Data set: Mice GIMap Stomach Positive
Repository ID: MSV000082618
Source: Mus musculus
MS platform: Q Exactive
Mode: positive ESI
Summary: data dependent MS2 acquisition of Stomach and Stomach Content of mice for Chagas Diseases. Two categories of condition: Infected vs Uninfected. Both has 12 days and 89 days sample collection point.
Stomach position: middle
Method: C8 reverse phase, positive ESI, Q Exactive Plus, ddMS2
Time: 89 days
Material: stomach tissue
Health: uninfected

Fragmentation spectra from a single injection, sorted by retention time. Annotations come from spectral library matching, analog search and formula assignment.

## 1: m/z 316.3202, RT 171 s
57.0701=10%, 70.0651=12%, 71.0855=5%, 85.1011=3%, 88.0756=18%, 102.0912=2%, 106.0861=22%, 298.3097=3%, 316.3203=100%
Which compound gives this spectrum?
Composition C19H42NO2+; not identified further. (p = 1.00)

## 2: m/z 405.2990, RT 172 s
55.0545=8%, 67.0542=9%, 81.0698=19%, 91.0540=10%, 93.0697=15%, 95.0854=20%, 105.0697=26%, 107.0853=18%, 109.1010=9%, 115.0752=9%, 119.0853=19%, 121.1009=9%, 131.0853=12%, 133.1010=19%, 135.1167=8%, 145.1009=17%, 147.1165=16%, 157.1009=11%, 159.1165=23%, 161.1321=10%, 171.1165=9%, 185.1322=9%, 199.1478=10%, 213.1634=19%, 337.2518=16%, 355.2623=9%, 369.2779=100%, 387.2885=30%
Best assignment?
[M+H]+ of C25H40O4: COC(=O)CCC(C)C1CCC2C3CC(=O)C4CC(O)CCC4(C)C3CCC12C, or an isomer much like it. Likely class: Steroids and steroid derivatives. (p = 0.91).
Ranked candidates for C25H40O4 [M+H]+: COC(=O)CCC(C)C1CCC2C3CC(=O)C4CC(O)CCC4(C)C3CCC12C, p=0.18 | COC(=O)CCC(C)C1CCC2C3C(=O)CC4CC(O)CCC4(C)C3CCC12C, p=0.11 | COC(=O)CCC(C)C1CCC2C3CCC4CC(O)CCC4(C)C34OC4CC12C, p=0.06 | COC(=O)CCC(C)C1CCC2C3CCC4COC(=O)CCC4(C)C3CCC12C, p=0.03 | COC(=O)CCC(C)C1CCC2C3CCC4CC(=O)CCC4(C)C3CC(O)C12C, p=0.03 | other, p=0.59

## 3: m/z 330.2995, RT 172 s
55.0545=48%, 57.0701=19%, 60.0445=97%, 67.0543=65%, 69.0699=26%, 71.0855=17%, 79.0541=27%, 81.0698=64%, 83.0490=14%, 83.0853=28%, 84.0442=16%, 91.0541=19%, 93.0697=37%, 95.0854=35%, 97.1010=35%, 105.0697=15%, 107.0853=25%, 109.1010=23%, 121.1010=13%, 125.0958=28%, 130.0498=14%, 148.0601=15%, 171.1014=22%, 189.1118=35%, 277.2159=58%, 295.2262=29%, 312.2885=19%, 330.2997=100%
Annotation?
Likely formula C19H39NO3 ([M+H]+, ion C19H40NO3+). (p = 0.75)

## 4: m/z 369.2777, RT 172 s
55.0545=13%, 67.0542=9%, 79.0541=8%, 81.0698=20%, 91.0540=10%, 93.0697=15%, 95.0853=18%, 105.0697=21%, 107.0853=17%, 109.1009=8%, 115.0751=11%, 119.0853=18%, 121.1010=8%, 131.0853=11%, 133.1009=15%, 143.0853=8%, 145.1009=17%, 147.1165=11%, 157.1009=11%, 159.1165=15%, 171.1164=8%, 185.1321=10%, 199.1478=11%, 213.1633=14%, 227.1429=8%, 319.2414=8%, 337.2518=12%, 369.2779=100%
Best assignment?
Composition C25H37O2+; not identified further. Likely class: Steroids and steroid derivatives. (p = 0.99) Possibly an in-source product of 2.

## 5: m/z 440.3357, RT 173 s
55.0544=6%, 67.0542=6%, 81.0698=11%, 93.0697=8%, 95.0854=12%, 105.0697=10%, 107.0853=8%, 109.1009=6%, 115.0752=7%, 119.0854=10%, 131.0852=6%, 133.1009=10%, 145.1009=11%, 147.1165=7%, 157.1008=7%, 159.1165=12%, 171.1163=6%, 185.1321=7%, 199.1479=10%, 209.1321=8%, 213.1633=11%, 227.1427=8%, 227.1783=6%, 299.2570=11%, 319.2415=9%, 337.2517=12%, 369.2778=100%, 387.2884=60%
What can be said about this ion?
[M+NH4]+ of C25H42O5: Cholic Acid, Methyl Ester, COC(=O)CCC(C)C1CCC2C3C(O)CC4CC(O)CCC4(C)C3CC(O)C12C, or an isomer much like it. Likely class: Steroids and steroid derivatives. (p = 0.92).
Ranked candidates for C25H42O5 [M+NH4]+: Cholic Acid, Methyl Ester, COC(=O)CCC(C)C1CCC2C3C(O)CC4CC(O)CCC4(C)C3CC(O)C12C, p=0.28 | CC(CC(C)C1CCC2C3C(O)CC4CC(O)CCC4(C)C3CC(O)C12C)C(=O)O, p=0.06 | COC(=O)CCC(C)C1CC(O)C2C3C(O)CC4CC(O)CCC4(C)C3CCC12C, p=0.03 | other, p=0.63

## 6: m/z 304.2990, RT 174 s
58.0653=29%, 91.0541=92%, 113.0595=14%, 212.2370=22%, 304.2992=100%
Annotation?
[M]+ of C21H38N: Benzododecinium, CCCCCCCCCCCC[N+](C)(C)Cc1ccccc1, or an isomer much like it. Likely class: Benzene and substituted derivatives. (p = 0.97).
Ranked candidates for C21H38N [M]+: Benzododecinium, CCCCCCCCCCCC[N+](C)(C)Cc1ccccc1, p=0.97 | other, p=0.03

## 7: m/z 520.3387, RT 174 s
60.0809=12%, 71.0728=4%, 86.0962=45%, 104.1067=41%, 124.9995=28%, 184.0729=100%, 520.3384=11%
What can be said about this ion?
lysophosphatidylcholine; LPC 18:2; C26H50NO7P; [M+H]+.

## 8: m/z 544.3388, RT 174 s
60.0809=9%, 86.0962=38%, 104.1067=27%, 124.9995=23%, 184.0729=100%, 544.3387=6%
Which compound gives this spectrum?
Lipid: LPC 20:4 (C28H50NO7P, [M+H]+).

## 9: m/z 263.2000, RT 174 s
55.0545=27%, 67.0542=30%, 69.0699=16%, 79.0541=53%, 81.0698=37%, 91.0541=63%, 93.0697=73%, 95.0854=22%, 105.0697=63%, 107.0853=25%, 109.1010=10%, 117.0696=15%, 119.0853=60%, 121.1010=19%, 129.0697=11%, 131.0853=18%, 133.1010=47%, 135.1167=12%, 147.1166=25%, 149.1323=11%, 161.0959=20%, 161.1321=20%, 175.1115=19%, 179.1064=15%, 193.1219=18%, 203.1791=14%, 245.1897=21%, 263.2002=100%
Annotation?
Composition C17H27O2+; not identified further. (p = 1.00)

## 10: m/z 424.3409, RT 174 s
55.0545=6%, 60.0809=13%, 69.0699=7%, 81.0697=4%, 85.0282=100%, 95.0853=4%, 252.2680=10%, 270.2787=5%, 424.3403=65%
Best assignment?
Composition C25H46NO4+; not identified further. Likely class: Fatty Acyls. (p = 0.99)

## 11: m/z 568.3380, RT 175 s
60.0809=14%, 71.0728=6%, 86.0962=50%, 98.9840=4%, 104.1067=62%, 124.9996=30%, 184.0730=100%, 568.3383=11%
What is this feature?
Fragments are those of a lysophosphatidylcholine. Mass fits LPC 22:6, C30H50NO7P, as [M+H]+.

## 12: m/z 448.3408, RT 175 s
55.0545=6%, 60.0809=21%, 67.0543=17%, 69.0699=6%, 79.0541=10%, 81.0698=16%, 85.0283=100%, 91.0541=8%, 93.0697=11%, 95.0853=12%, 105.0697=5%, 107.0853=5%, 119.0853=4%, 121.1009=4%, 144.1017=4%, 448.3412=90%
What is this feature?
CAR 20:4, C27H45NO4, [M+H]+ (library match). Compound class: acylcarnitine.

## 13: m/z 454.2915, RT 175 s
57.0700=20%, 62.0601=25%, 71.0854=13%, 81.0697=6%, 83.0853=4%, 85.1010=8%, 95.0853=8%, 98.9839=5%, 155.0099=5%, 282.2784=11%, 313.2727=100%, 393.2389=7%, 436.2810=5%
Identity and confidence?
LPE 16:0, C21H44NO7P, [M+H]+; lysophosphatidylethanolamine by its class-specific fragments. The spectrum gives chain length, not branching or attachment site.

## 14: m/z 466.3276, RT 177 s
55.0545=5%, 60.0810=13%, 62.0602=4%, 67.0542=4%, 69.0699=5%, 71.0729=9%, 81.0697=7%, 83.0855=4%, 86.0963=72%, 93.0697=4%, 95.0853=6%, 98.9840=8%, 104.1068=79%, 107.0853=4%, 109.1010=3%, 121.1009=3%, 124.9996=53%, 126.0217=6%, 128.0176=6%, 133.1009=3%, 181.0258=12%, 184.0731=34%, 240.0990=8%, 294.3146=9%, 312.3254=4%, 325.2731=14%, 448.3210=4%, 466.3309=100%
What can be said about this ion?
[M+H]+ of LPC O-15:1, C23H48NO6P. (p = 0.95)

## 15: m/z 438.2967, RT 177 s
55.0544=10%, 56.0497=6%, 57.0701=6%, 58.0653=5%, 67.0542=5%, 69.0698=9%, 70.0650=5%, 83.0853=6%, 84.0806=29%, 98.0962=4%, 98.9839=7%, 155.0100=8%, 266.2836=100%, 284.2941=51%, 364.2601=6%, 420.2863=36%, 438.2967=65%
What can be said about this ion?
C21H44NO6P, [M+H]+: LPE O-16:1 or an isomer (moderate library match). Compound class: ether lysophosphatidylethanolamine.

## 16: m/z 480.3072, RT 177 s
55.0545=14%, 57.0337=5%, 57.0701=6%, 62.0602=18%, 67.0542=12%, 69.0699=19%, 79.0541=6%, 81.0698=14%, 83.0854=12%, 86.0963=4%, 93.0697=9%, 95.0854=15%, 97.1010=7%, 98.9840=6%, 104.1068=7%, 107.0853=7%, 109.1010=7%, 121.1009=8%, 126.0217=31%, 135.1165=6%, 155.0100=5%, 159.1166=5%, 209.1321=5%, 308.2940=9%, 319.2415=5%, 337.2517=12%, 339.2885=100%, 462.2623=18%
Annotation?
[M+H]+ of LPE 18:1, C23H46NO7P (rule-based lipid annotation).

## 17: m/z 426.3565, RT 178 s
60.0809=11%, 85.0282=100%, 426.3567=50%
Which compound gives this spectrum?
Composition C25H48NO4+; not identified further. Likely class: Fatty Acyls. (p = 1.00)

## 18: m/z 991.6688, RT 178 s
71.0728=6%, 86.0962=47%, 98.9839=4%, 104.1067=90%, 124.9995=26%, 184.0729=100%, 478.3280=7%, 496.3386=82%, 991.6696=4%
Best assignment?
Composition C48H101N2O14P2+; not identified further. Likely class: Glycerophospholipids. (p = 0.98)

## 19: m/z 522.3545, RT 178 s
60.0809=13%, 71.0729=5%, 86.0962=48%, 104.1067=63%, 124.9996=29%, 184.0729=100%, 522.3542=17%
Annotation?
LPC 18:1, C26H52NO7P, [M+H]+; lysophosphatidylcholine by its class-specific fragments. The chain is known only by its carbons and double bonds.

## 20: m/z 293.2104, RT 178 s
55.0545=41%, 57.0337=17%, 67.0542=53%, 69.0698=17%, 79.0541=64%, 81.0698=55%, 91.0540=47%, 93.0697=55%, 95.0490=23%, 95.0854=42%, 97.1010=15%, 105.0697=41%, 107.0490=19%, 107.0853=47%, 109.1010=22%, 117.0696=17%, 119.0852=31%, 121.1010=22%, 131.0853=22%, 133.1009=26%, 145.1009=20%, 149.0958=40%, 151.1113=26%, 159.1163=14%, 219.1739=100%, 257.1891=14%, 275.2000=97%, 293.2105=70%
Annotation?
Composition C18H29O3+; not identified further. (p = 1.00)

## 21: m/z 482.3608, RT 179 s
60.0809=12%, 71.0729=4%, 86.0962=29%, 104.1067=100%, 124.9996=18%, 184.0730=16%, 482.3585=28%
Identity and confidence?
Lipid LPC O-16:0 (C24H52NO6P, [M+H]+), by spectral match. Belongs to ether lysophosphatidylcholine.

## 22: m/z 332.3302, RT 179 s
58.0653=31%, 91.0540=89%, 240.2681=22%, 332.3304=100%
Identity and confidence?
[M]+ of C23H42N: Benzyl-dimethyl-tetradecylammonium, CCCCCCCCCCCCCC[N+](C)(C)Cc1ccccc1, or an isomer much like it. Likely class: Benzene and substituted derivatives. (p = 0.96).
Ranked candidates for C23H42N [M]+: Benzyl-dimethyl-tetradecylammonium, CCCCCCCCCCCCCC[N+](C)(C)Cc1ccccc1, p=0.96 | other, p=0.04
